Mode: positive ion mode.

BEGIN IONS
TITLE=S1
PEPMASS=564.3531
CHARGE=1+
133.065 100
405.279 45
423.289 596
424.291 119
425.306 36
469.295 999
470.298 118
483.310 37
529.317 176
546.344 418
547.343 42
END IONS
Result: Best ion formula, uncertain: C31H50NO8+. RT 4.9 min.
Annotated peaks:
- 133.065 C9H9O+
- 405.279 C28H37O2+ (loss of C3H13NO6)
- 423.289 C28H39O3+ (loss of C3H11NO5)
- 469.295 C29H41O5+ (loss of C2H9NO3)
- 529.317 C31H45O7+ (loss of H2O + NH3)
- 546.344 C31H48NO7+ (loss of H2O)

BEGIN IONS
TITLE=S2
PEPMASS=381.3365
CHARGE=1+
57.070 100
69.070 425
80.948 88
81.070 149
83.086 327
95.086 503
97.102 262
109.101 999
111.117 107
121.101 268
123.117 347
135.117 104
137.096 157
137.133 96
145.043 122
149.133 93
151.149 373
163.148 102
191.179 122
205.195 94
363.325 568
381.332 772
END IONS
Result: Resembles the [M+H]+ spectrum of FA 22:1 (m/z 339.3258); the precursor differs by +C2H2O. Ion C24H45O3+, neutral C24H44O3. The link is tentative. RT 5.4 min.
Annotated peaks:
- 57.070 C4H9+
- 69.070 C5H9+
- 81.070 C6H9+
- 83.086 C6H11+
- 95.086 C7H11+
- 97.102 C7H13+
- 109.101 C8H13+
- 111.117 C8H15+
- 121.101 C9H13+
- 123.117 C9H15+
- 135.117 C10H15+
- 137.096 C9H13O+
- 137.133 C10H17+
- 149.133 C11H17+
- 151.149 C11H19+
- 163.148 C12H19+
- 191.179 C14H23+ (loss of C10H22O3)
- 205.195 C15H25+ (loss of C9H20O3)
- 363.325 C24H43O2+ (loss of H2O)

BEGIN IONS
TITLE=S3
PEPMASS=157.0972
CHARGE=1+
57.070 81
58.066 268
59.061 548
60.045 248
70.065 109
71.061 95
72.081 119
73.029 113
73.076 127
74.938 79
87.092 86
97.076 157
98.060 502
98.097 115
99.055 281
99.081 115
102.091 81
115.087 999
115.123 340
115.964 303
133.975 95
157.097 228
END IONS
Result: Composition C7H13N2O2+; not identified further. RT 7.4 min.
Annotated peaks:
- 57.070 C4H9+ (loss of C3H4N2O2)
- 58.066 C3H8N+ (loss of C4H5NO2)
- 59.061 C2H7N2+ (loss of C5H6O2)
- 60.045 C2H6NO+ (loss of C5H7NO)
- 70.065 C4H8N+ (loss of C3H5NO2)
- 71.061 C3H7N2+ (loss of C4H6O2)
- 72.081 C4H10N+ (loss of C3H3NO2)
- 73.029 C3H5O2+ (loss of C4H8N2)
- 73.076 C3H9N2+ (loss of C4H4O2)
- 87.092 C4H11N2+ (loss of C3H2O2)
- 97.076 C5H9N2+ (loss of C2H4O2)
- 98.060 C5H8NO+ (loss of C2H5NO)
- 98.097 C6H12N+ (loss of CHNO2)
- 99.055 C4H7N2O+ (loss of C3H6O)
- 99.081 C6H11O+ (loss of CH2N2O)
- 102.091 C5H12NO+ (loss of C2HNO)
- 115.087 C5H11N2O+ (loss of C2H2O)
- 157.097 precursor

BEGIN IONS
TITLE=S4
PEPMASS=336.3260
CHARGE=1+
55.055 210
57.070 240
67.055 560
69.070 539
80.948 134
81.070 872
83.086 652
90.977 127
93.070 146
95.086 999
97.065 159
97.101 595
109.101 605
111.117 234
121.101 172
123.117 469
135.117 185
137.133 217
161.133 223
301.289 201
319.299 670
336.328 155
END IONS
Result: Composition C22H42NO+; not identified further. RT 5.5 min.
Annotated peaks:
- 55.055 C4H7+
- 57.070 C4H9+
- 67.055 C5H7+
- 69.070 C5H9+
- 81.070 C6H9+
- 83.086 C6H11+
- 93.070 C7H9+
- 95.086 C7H11+
- 97.065 C6H9O+
- 97.101 C7H13+
- 109.101 C8H13+
- 111.117 C8H15+
- 121.101 C9H13+
- 123.117 C9H15+
- 135.117 C10H15+
- 137.133 C10H17+ (loss of C12H25NO)
- 161.133 C12H17+ (loss of C10H25NO)
- 301.289 C22H37+ (loss of H2O + NH3)
- 319.299 C22H39O+ (loss of NH3)
- 336.328 precursor

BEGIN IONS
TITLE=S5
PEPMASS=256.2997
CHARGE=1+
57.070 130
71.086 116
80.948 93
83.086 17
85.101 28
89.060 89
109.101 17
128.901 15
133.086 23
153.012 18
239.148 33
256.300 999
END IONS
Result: Composition C17H38N+; not identified further. Likely class: Organonitrogen compounds. RT 4.8 min.
Annotated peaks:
- 57.070 C4H9+ (loss of C13H29N)
- 71.086 C5H11+ (loss of C12H27N)
- 83.086 C6H11+ (loss of C11H27N)
- 85.101 C6H13+ (loss of C11H25N)
- 256.300 precursor

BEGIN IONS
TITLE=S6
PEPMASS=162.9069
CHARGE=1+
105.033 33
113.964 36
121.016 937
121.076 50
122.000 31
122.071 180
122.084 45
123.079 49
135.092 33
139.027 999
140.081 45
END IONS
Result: No annotation. RT 5.7 min.

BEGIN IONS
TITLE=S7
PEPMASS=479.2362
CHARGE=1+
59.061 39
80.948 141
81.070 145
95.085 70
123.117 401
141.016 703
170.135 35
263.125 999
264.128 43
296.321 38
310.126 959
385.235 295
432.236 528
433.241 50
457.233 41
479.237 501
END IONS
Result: Likely formula C22H36N2O8 ([M+Na]+, ion C22H36N2NaO8+). Likely class: Prenol lipids. RT 4.9 min.
Annotated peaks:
- 81.070 C6H9+
- 95.085 C7H11+
- 123.117 C9H15+
- 141.016 C4H6NaO4+
- 263.125 C13H20NaO4+
- 310.126 C13H21NNaO6+ (loss of C9H15NO2)
- 385.235 C19H33N2O6+ (loss of C3H3NaO2)
- 479.237 precursor

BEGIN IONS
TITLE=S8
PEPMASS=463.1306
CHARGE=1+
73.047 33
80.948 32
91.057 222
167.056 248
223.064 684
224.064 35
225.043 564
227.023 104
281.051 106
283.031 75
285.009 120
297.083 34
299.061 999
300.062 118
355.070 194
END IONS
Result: C23H25F3N2O5S, [M+H-2H2O]+, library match (level 2). SMILES CC1CN(c2ccc(OC(F)(F)F)cc2)CC(C)N1S(=O)(=O)c1cccc2c1CC(C(=O)O)C2. RT 5.2 min.
Annotated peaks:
- 91.057 C4H11S+
- 299.061 C16H13NO3S+•
- 355.070 C19H10F3N2O2+ (loss of C4H12OS)

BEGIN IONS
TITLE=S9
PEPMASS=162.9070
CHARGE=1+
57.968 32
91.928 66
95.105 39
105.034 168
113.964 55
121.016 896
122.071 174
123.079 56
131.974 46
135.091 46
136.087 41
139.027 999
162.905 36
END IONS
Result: No confident match or formula. RT 5.3 min.

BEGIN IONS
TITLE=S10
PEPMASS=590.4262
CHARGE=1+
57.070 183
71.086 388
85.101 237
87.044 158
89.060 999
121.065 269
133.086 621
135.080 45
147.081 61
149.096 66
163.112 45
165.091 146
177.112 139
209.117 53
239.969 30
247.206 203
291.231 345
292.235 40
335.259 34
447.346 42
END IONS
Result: Likely formula C31H56O9 ([M+NH4]+, ion C31H60NO9+). Likely class: Phenol ethers. RT 4.8 min.
Annotated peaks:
- 57.070 C4H9+
- 71.086 C5H11+
- 85.101 C6H13+
- 87.044 C4H7O2+
- 121.065 C8H9O+
- 135.080 C9H11O+
- 147.081 C10H11O+
- 149.096 C10H13O+
- 163.112 C11H15O+
- 165.091 C10H13O2+
- 209.117 C12H17O3+
- 247.206 C17H27O+
- 291.231 C19H31O2+
- 447.346 C28H47O4+ (loss of C3H13NO5)
Possible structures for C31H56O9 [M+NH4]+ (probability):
- CCCCCCCCCc1ccc(OCCOCCOCCOCCOCCOCCOCCOCCO)cc1 42%
- CCCCCCC(C)(C)c1ccc(OCCOCCOCCOCCOCCOCCOCCOCCO)cc1 7%
- CCC(C)CCC(CC)c1ccc(OCCOCCOCCOCCOCCOCCOCCOCCO)cc1 3%
- something else 48%

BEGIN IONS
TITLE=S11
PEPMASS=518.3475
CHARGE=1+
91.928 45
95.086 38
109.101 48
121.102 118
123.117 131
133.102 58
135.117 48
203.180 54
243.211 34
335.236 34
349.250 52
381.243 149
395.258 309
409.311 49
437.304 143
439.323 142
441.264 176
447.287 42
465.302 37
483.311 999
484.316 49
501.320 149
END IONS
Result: Likely formula C30H44O6 ([M+NH4]+, ion C30H48NO6+). RT 5.0 min.
Annotated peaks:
- 109.101 C8H13+
- 121.102 C9H13+
- 123.117 C9H15+
- 133.102 C10H13+
- 135.117 C10H15+
- 203.180 C15H23+
- 409.311 C28H41O2+ (loss of C2H7NO4)
- 437.304 C29H41O3+ (loss of CH7NO3)
- 439.323 C29H43O3+ (loss of CH5NO3)
- 441.264 C27H37O5+ (loss of C3H11NO)
- 483.311 C30H43O5+ (loss of H2O + NH3)
- 501.320 C30H45O6+ (loss of NH3)
Possible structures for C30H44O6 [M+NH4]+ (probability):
- Officinalic acid, CC1(C)CCCC2(C)C(C(=O)O)C3CCC45OC3(CC12)OC(=O)C4C1(C)CCCC(C)(C)C1CC5=O 21%
- something else 79%

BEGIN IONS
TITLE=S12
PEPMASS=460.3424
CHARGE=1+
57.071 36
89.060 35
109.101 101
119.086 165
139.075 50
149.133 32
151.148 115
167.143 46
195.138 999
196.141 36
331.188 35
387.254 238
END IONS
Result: Composition C28H46NO4+; not identified further. RT 5.6 min.
Annotated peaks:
- 109.101 C8H13+
- 119.086 C9H11+
- 139.075 C8H11O2+
- 151.148 C11H19+
- 167.143 C11H19O+
- 195.138 C12H19O2+
- 387.254 C24H35O4+ (loss of C4H11N)

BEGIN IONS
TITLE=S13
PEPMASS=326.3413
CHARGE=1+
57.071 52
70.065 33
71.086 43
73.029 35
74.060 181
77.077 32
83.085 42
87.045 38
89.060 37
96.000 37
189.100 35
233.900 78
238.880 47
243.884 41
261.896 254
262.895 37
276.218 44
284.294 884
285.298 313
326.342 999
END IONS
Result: Composition C21H44NO+; not identified further. RT 6.2 min.
Annotated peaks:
- 57.071 C4H9+
- 71.086 C5H11+
- 74.060 C3H8NO+
- 83.085 C6H11+
- 284.294 C18H38NO+ (loss of C3H6)
- 326.342 precursor
Possible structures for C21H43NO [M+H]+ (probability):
- N-propyloctadecanamide, CCCCCCCCCCCCCCCCCC(=O)NCCC 12%
- N-propan-2-yloctadecanamide, CCCCCCCCCCCCCCCCCC(=O)NC(C)C 3%
- something else 85%

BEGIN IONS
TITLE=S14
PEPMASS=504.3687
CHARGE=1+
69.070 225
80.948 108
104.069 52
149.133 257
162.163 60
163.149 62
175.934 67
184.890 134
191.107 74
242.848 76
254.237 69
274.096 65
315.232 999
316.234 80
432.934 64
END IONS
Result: Composition C30H50NO5+; not identified further. RT 5.3 min.
Annotated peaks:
- 69.070 C5H9+
- 149.133 C11H17+
- 163.149 C12H19+
- 191.107 C12H15O2+
- 315.232 C21H31O2+ (loss of C9H19NO3)

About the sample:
Source given for the study: environmental samples
MS platform: Q Exactive
Preparation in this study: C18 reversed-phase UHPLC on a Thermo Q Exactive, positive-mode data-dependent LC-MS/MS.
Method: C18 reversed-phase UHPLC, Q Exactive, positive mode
Data set: EMP 500 Metabolomics
